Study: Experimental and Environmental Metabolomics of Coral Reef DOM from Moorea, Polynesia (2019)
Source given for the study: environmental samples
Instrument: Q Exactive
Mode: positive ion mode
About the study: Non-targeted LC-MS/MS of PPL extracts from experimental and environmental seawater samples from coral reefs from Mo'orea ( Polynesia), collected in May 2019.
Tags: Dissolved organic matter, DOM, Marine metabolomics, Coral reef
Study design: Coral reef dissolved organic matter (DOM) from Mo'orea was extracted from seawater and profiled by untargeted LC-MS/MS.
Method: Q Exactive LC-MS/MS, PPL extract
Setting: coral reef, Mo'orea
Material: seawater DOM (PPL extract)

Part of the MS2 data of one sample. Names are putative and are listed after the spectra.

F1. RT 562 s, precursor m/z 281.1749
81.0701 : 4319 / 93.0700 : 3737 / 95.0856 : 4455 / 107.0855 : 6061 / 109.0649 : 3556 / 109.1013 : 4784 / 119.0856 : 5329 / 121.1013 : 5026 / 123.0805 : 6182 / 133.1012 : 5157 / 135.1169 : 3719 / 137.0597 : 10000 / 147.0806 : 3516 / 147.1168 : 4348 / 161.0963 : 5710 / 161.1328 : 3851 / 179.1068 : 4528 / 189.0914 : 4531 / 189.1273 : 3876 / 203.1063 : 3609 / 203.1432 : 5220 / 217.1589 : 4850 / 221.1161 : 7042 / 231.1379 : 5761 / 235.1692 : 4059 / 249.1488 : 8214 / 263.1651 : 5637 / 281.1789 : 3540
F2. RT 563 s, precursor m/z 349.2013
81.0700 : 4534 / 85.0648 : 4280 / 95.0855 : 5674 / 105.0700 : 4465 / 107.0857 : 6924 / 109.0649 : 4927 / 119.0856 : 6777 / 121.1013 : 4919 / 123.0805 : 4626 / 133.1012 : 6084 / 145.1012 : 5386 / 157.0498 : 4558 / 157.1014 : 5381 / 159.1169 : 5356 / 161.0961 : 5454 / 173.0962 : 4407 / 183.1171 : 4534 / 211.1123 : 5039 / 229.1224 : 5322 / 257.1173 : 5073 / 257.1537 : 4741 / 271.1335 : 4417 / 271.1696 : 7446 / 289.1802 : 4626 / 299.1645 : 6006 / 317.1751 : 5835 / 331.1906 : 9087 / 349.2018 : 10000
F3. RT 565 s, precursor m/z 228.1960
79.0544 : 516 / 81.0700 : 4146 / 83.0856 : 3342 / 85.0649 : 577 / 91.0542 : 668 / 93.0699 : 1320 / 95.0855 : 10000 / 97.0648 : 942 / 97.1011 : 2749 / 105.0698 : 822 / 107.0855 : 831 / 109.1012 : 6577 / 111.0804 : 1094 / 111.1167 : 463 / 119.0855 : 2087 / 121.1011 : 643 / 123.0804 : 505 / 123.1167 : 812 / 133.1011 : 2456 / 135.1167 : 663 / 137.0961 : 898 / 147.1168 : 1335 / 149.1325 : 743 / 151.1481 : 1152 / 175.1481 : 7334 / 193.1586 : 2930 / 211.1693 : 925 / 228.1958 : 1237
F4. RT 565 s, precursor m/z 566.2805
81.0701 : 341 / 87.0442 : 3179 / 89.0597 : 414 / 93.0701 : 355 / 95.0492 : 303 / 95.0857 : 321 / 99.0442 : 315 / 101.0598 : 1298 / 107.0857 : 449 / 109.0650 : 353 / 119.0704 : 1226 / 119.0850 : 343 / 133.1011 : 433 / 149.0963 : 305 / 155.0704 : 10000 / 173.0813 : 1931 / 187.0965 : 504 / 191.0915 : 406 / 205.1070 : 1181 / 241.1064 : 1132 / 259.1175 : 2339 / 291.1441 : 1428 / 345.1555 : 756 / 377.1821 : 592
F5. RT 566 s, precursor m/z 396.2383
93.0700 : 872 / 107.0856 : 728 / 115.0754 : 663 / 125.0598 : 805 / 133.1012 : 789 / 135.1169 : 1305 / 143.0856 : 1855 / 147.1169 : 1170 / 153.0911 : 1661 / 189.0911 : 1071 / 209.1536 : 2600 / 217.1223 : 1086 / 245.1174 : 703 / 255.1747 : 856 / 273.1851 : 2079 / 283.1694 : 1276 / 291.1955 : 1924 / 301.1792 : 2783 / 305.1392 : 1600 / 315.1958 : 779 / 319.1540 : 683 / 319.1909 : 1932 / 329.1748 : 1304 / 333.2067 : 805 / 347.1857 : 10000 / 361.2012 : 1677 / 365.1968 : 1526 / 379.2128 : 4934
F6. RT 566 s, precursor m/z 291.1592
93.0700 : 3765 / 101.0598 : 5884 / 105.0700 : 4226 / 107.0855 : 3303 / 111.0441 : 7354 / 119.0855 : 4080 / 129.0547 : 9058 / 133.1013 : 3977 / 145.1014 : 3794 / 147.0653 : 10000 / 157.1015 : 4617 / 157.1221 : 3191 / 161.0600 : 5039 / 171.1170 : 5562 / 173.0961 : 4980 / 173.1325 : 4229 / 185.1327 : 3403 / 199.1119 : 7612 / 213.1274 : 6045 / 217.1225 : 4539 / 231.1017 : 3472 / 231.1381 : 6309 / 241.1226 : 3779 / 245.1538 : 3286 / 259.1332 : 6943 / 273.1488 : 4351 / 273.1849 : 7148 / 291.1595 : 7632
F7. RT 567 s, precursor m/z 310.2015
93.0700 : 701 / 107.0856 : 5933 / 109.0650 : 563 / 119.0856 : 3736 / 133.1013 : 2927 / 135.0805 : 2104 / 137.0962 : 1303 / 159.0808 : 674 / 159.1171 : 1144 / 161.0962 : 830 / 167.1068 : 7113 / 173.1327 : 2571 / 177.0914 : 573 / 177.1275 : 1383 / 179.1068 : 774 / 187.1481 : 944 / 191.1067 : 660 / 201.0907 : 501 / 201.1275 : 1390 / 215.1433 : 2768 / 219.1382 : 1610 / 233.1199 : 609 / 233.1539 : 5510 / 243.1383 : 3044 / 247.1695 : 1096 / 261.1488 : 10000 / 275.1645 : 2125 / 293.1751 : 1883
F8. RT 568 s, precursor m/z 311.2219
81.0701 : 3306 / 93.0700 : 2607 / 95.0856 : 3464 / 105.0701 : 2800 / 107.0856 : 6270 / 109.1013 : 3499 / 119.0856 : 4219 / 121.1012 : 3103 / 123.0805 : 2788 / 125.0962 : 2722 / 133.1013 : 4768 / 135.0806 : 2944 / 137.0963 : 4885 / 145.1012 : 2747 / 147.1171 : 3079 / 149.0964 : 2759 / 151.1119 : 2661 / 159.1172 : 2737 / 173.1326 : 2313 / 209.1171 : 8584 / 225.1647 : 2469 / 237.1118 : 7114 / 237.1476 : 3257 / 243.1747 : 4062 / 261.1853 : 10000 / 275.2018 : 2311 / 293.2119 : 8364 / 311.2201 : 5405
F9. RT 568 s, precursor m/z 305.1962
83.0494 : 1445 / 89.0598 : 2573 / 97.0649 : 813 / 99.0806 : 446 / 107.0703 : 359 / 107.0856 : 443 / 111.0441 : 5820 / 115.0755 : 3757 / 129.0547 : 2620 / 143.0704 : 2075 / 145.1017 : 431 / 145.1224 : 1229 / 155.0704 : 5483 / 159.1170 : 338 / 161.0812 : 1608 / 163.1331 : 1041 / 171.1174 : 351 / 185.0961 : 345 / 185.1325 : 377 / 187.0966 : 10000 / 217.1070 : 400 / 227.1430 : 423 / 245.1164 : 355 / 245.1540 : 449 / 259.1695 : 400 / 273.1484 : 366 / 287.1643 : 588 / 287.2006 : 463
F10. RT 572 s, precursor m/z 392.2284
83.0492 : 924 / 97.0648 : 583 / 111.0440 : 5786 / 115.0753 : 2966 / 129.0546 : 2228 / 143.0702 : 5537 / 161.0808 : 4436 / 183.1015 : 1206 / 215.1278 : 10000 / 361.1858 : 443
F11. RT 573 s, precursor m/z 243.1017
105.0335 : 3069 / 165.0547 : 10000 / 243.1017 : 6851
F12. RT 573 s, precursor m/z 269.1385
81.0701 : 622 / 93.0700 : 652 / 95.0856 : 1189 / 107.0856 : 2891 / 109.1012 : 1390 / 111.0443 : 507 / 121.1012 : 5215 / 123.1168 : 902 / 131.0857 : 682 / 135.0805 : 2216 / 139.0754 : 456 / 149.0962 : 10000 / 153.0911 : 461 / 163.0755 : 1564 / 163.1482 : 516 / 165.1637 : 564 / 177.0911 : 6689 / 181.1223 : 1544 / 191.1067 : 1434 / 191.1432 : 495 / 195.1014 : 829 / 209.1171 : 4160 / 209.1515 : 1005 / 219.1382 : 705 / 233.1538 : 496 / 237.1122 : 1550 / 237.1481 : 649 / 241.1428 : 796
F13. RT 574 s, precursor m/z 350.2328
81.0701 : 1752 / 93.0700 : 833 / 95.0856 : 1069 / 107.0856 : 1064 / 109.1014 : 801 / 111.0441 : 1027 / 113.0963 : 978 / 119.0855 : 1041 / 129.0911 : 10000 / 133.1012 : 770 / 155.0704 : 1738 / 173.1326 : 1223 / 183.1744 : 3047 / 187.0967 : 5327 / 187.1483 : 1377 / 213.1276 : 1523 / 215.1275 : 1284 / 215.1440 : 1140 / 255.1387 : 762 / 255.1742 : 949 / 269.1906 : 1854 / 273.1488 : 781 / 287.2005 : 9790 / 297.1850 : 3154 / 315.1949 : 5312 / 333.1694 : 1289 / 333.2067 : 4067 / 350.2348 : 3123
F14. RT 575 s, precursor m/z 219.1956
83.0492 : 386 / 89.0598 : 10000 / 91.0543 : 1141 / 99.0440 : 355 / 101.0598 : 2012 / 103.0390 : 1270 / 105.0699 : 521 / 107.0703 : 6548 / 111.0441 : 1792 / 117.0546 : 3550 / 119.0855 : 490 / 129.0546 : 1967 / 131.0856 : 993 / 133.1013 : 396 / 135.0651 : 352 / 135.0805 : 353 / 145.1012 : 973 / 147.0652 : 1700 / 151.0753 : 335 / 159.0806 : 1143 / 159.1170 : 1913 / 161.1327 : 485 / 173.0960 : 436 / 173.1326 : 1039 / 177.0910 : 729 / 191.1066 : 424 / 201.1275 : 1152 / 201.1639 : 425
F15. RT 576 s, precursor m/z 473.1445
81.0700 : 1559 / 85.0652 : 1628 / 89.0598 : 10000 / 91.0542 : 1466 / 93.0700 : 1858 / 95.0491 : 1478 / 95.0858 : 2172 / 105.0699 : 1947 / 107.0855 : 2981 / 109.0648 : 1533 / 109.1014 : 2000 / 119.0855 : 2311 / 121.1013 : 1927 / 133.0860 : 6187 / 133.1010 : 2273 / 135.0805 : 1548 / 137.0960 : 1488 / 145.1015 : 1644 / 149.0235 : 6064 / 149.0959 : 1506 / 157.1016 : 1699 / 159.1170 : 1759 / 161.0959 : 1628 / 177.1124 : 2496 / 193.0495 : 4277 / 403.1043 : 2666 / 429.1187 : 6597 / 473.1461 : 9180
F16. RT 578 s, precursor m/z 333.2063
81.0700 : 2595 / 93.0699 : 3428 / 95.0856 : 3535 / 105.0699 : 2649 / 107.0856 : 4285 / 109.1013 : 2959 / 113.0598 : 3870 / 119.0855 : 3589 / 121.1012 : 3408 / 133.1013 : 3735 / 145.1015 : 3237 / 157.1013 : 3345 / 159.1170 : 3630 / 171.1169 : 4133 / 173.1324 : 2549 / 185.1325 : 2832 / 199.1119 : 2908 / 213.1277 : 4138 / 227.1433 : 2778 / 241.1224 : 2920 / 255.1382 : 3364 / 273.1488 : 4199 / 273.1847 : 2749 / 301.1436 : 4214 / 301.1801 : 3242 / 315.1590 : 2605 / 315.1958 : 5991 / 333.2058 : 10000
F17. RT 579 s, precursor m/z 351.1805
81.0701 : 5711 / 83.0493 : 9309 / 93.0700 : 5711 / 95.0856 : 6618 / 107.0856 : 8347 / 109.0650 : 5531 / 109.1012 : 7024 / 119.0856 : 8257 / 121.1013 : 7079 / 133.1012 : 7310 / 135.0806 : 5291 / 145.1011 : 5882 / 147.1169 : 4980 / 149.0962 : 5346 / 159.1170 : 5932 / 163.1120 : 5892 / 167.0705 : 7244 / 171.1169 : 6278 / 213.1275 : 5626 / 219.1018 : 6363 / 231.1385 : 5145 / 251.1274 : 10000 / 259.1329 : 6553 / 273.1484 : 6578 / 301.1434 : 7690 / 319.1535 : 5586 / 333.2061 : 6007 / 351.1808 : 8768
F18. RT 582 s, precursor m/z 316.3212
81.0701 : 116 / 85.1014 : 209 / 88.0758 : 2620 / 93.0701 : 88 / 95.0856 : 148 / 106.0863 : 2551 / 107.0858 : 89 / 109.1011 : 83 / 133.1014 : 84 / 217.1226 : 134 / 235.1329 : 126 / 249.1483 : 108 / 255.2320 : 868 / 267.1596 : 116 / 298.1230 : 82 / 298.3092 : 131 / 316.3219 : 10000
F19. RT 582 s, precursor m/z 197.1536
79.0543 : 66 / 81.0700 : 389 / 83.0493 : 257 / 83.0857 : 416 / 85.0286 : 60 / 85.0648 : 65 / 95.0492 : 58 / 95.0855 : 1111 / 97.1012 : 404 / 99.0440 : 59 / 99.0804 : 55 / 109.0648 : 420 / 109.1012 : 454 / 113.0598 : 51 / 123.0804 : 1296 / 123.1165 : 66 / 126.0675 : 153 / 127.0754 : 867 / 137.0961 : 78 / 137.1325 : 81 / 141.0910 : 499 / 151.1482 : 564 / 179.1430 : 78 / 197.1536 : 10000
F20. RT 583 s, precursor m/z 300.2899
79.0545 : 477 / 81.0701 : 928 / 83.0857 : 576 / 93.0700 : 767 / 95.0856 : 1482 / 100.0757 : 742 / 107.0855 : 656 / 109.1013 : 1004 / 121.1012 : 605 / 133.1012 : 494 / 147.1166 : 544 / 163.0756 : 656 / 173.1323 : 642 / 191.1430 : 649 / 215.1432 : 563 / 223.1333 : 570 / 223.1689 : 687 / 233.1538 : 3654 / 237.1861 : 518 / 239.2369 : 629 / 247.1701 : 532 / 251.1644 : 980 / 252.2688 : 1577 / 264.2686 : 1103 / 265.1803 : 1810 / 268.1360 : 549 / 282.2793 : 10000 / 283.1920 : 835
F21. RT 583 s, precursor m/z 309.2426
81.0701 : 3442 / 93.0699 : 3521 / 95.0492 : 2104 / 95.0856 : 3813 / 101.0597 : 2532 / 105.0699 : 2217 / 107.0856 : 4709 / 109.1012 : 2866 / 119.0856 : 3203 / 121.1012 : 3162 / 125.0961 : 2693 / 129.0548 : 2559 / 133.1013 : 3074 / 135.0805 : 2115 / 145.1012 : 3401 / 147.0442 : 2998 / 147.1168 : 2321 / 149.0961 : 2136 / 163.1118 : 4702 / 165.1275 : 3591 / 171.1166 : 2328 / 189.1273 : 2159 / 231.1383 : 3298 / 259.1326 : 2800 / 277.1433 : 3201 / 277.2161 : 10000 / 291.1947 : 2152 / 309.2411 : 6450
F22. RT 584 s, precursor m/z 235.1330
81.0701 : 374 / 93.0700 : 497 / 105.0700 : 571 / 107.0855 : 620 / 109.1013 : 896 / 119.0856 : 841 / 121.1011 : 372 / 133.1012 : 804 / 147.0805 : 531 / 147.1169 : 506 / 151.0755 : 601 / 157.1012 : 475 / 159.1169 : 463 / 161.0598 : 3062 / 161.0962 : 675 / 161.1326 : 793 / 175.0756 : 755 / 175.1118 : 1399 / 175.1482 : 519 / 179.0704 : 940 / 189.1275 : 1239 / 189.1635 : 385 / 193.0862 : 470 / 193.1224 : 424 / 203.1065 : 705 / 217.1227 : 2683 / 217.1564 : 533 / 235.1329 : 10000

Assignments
F1 (281.1749): Composition C16H25O4+; not identified further. Confidence 1.00.
F2 (349.2013): Composition C20H29O5+; not identified further.
F3 (228.1960): Composition C13H26NO2+; not identified further. Class: Fatty Acyls.
F4 (566.2805): Likely formula C25H40O13 ([M+NH4]+, ion C25H44NO13+). Class: Carboxylic acids and derivatives. Confidence 0.97.
Ranked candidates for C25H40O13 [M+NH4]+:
- COC(=O)CC(C)OC(=O)CC(C)OC(=O)CC(C)OC(=O)CC(C)OC(=O)CC(C)OC(=O)CC(C)O (in silico), p=0.16
- not listed, p=0.84
F5 (396.2383): Likely formula C21H30O6 ([M+NH4]+, ion C21H34NO6+).
F6 (291.1592): Composition C17H23O4+; not identified further. Confidence 1.00.
F7 (310.2015): Likely formula C17H24O4 ([M+NH4]+, ion C17H28NO4+). Confidence 1.00.
F8 (311.2219): Composition C18H31O4+; not identified further.
F9 (305.1962): Likely formula C15H28O6 ([M+H]+, ion C15H29O6+). Class: Fatty Acyls.
F10 (392.2284): Likely formula C18H30O8 ([M+NH4]+, ion C18H34NO8+).
Ranked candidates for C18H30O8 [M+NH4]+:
- COC(=O)CCCCC(=O)OCCCCOC(=O)CCCCC(=O)OC, p=0.27
- not listed, p=0.73
F11 (243.1017): Likely formula C15H14O3 ([M+H]+, ion C15H15O3+). Class: Benzene and substituted derivatives. Confidence 1.00.
F12 (269.1385): Composition C14H21O5+; not identified further. Confidence 1.00.
F13 (350.2328): Likely formula C20H28O4 ([M+NH4]+, ion C20H32NO4+).
F14 (219.1956): Likely formula C12H26O3 ([M+H]+, ion C12H27O3+).
F15 (473.1445): Best ion formula, uncertain: C24H25O10+. Confidence 0.76.
F16 (333.2063): Composition C20H29O4+; not identified further. Confidence 1.00.
F17 (351.1805): Composition C19H27O6+; not identified further.
F18 (316.3212): Composition C19H42NO2+; not identified further.
F19 (197.1536): Likely formula C12H20O2 ([M+H]+, ion C12H21O2+). Confidence 0.99.
Ranked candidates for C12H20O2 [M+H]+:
- 3,4,5-Trimethyl-5-pentyl-5H-furan-2-one, CCCCCC1(C)OC(=O)C(C)=C1C, p=0.09
- 2-hexyl-2,5-dimethylfuran-3-one, CCCCCCC1(C)OC(C)=CC1=O, p=0.04
- 4-hexyl-5,5-dimethylfuran-2-one, CCCCCCC1=CC(=O)OC1(C)C, p=0.03
- not listed, p=0.84
F20 (300.2899): Composition C18H38NO2+; not identified further.
F21 (309.2426): Composition C19H33O3+; not identified further. Confidence 1.00.
F22 (235.1330): Likely formula C14H18O3 ([M+H]+, ion C14H19O3+).
